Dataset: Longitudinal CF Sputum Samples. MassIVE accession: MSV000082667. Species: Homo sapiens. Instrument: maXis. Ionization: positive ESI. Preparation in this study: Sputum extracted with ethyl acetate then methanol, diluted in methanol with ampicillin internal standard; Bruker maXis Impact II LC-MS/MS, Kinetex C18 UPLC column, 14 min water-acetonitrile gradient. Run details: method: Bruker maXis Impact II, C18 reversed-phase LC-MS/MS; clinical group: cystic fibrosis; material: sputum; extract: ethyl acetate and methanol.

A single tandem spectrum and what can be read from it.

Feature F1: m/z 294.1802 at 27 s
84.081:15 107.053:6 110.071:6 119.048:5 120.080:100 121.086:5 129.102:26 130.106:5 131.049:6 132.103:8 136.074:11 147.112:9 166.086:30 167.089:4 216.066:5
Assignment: Ion C15H24N3O3+, likely [M+H]+ of C15H23N3O3; structure open. Class: Carboxylic acids and derivatives. (p = 0.74).
Structure candidates for C15H23N3O3 [M+H]+, most likely first: 11% phenylalanyllysine, NCCCCC(NC(=O)C(N)Cc1ccccc1)C(=O)O; 9% Lysylphenylalanine, NCCCCC(N)C(=O)NC(Cc1ccccc1)C(=O)O; 80% other
Peaks: 84.081 C5H10N+; 110.071 C5H8N3+ (loss of C10H16O3); 120.080 C8H10N+ (loss of C7H14N2O3); 129.102 C6H13N2O+ (loss of C9H11NO2); 131.049 C9H7O+ (loss of C6H17N3O2); 136.074 C8H10NO+ (loss of C7H14N2O2); 147.112 C6H15N2O2+ (loss of C9H9NO); 166.086 C9H12NO2+ (loss of C6H12N2O)
